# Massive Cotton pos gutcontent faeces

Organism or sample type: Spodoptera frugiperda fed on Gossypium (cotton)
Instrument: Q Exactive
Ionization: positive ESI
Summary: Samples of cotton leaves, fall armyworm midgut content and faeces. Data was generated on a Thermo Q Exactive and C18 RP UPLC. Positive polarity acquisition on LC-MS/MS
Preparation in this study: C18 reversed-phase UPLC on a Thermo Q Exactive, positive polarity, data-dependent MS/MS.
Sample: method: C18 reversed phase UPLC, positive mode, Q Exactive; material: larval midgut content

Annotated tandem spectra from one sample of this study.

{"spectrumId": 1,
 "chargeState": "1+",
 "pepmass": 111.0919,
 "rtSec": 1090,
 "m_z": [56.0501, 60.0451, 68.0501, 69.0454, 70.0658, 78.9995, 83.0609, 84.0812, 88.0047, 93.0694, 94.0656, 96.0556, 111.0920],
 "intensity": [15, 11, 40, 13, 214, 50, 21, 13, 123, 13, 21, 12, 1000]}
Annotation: Composition C6H11N2+; not identified further. Confidence 1.00.
Fragment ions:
56.0501: C3H6N+ loss of C3H5N
68.0501: C4H6N+ loss of C2H5N
69.0454: C3H5N2+ loss of C3H6
70.0658: C4H8N+ loss of C2H3N
83.0609: C4H7N2+ loss of C2H4
84.0812: C5H10N+ loss of HCN
94.0656: C6H8N+ loss of NH3
111.0920: C6H11N2+ precursor

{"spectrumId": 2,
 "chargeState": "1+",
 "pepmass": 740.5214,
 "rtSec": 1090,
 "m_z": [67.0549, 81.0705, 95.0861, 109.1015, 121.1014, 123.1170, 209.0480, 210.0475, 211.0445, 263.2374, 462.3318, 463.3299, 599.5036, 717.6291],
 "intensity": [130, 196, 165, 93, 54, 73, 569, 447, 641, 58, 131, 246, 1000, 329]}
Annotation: [M+H]+ of PE 36:4, C41H74NO8P (rule-based lipid annotation).
Fragment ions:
67.0549: C5H7+
81.0705: C6H9+
95.0861: C7H11+
109.1015: C8H13+
121.1014: C9H13+
123.1170: C9H15+
209.0480: C13H7NO2+•
263.2374: C18H31O+
599.5036: C39H67O4+

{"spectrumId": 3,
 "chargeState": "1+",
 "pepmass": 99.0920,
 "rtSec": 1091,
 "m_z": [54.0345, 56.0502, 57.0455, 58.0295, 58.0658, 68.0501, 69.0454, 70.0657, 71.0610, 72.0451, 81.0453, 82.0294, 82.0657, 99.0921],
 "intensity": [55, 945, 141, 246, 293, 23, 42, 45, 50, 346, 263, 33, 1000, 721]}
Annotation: Composition C5H11N2+; not identified further. Confidence 0.99.
Fragment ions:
54.0345: C3H4N+ loss of C2H7N
56.0502: C3H6N+ loss of C2H5N
57.0455: C2H5N2+ loss of C3H6
58.0658: C3H8N+ loss of C2H3N
69.0454: C3H5N2+ loss of C2H6
70.0657: C4H8N+ loss of CH3N
71.0610: C3H7N2+ loss of C2H4
82.0657: C5H8N+ loss of NH3
99.0921: C5H11N2+ precursor

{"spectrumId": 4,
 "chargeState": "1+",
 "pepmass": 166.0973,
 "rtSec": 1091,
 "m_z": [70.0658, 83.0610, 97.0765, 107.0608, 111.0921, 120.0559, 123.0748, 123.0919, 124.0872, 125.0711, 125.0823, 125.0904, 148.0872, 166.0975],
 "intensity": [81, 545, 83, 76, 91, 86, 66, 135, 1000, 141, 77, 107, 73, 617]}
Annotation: Likely formula C8H11N3O ([M+H]+, ion C8H12N3O+). Confidence 0.93.
Chance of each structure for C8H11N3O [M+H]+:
N-(2,5-dimethylpyrimidin-4-yl)acetamide, CC(=O)Nc1nc(C)ncc1C (in silico), p=7%
CC(=O)Nc1cnc(C)nc1C (in silico), p=4%
something else, p=89%
Fragment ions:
70.0658: C4H8N+ loss of C4H4N2O
83.0610: C4H7N2+ loss of C4H5NO
97.0765: C5H9N2+ loss of C3H3NO
107.0608: C6H7N2+ loss of C2H5NO
111.0921: C6H11N2+ loss of C2HNO
120.0559: C6H6N3+ loss of C2H6O
123.0919: C7H11N2+ loss of HNCO
124.0872: C6H10N3+ loss of C2H2O
125.0711: C6H9N2O+ loss of C2H3N
148.0872: C8H10N3+ loss of H2O
166.0975: C8H12N3O+ precursor

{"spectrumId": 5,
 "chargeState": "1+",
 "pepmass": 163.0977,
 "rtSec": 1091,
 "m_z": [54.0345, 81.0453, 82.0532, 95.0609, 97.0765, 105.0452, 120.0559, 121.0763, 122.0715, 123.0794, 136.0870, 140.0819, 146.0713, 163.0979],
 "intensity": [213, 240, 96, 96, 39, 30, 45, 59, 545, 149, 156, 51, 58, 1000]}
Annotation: Composition C8H11N4+; not identified further. Confidence 1.00.
Fragment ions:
54.0345: C3H4N+
81.0453: C4H5N2+ loss of C4H6N2
95.0609: C5H7N2+ loss of C3H4N2
97.0765: C5H9N2+ loss of C3H2N2
105.0452: C6H5N2+ loss of C2H6N2
120.0559: C6H6N3+ loss of C2H5N
121.0763: C7H9N2+ loss of CH2N2
122.0715: C6H8N3+ loss of C2H3N
123.0794: C6H9N3+•
136.0870: C7H10N3+ loss of HCN
146.0713: C8H8N3+ loss of NH3
163.0979: C8H11N4+ precursor

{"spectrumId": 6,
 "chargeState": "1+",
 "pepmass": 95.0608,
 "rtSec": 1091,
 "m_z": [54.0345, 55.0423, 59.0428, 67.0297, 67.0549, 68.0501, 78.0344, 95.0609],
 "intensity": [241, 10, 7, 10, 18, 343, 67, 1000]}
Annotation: Composition C5H7N2+; not identified further. Confidence 1.00.
Fragment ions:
54.0345: C3H4N+ loss of C2H3N
68.0501: C4H6N+ loss of HCN
78.0344: C5H4N+ loss of NH3
95.0609: C5H7N2+ precursor

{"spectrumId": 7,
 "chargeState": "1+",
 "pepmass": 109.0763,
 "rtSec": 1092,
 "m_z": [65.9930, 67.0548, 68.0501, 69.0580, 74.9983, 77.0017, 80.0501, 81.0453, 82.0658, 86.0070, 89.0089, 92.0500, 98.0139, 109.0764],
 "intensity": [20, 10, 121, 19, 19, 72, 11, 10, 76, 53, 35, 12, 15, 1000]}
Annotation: Composition C6H9N2+; not identified further. Possibly formed in the source. Confidence 0.92.
Fragment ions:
67.0548: C5H7+ loss of CH2N2
68.0501: C4H6N+ loss of C2H3N
80.0501: C5H6N+ loss of CH3N
81.0453: C4H5N2+ loss of C2H4
82.0658: C5H8N+ loss of HCN
92.0500: C6H6N+ loss of NH3
109.0764: C6H9N2+ precursor

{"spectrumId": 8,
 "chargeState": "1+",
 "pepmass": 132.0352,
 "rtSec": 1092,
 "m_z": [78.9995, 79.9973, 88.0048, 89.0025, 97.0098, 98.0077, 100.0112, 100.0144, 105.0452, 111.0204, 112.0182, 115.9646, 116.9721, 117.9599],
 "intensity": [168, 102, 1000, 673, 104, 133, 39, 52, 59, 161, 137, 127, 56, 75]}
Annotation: No confident match or formula.

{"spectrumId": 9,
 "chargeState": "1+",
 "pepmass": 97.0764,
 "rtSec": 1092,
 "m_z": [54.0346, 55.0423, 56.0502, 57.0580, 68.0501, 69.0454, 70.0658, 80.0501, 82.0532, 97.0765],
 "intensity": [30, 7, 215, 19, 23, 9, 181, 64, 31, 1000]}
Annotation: Composition C5H9N2+; not identified further. Confidence 1.00.
Fragment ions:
54.0346: C3H4N+ loss of C2H5N
56.0502: C3H6N+ loss of C2H3N
68.0501: C4H6N+ loss of CH3N
69.0454: C3H5N2+ loss of C2H4
70.0658: C4H8N+ loss of HCN
80.0501: C5H6N+ loss of NH3
97.0765: C5H9N2+ precursor

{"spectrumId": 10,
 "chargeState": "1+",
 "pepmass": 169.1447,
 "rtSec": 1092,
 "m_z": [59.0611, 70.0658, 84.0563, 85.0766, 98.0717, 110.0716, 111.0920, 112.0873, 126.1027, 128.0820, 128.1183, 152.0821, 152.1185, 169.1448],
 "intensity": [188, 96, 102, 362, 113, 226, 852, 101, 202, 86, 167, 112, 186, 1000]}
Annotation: Composition C8H17N4+; not identified further. Confidence 0.99.
Fragment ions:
59.0611: C2H7N2+
70.0658: C4H8N+ loss of C4H9N3
84.0563: C3H6N3+ loss of C5H11N
85.0766: C4H9N2+ loss of C4H8N2
98.0717: C4H8N3+ loss of C4H9N
110.0716: C5H8N3+ loss of C3H9N
111.0920: C6H11N2+ loss of C2H6N2
112.0873: C5H10N3+ loss of C3H7N
126.1027: C6H12N3+ loss of C2H5N
128.1183: C6H14N3+ loss of C2H3N
152.1185: C8H14N3+ loss of NH3
169.1448: C8H17N4+ precursor

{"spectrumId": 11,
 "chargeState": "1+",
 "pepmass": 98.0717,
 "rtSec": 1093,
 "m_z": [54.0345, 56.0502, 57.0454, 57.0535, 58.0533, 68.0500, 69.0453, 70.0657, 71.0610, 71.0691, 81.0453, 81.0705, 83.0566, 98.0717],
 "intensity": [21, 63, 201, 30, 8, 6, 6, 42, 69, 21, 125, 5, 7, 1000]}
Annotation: Composition C4H8N3+; not identified further. Confidence 1.00.
Fragment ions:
54.0345: C3H4N+ loss of CH4N2
56.0502: C3H6N+ loss of CH2N2
57.0454: C2H5N2+ loss of C2H3N
71.0610: C3H7N2+ loss of HCN
81.0453: C4H5N2+ loss of NH3
98.0717: C4H8N3+ precursor

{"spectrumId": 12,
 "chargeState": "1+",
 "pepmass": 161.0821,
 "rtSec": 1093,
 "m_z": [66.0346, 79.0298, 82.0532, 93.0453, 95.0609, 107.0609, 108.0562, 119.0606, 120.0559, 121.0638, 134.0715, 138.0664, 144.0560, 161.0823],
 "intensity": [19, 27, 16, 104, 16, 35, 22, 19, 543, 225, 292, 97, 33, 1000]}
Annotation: Composition C8H9N4+; not identified further. Confidence 1.00.
Fragment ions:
79.0298: C4H3N2+ loss of C4H6N2
93.0453: C5H5N2+ loss of C3H4N2
107.0609: C6H7N2+ loss of C2H2N2
108.0562: C5H6N3+ loss of C3H3N
120.0559: C6H6N3+ loss of C2H3N
121.0638: C6H7N3+•
134.0715: C7H8N3+ loss of HCN
144.0560: C8H6N3+ loss of NH3
161.0823: C8H9N4+ precursor
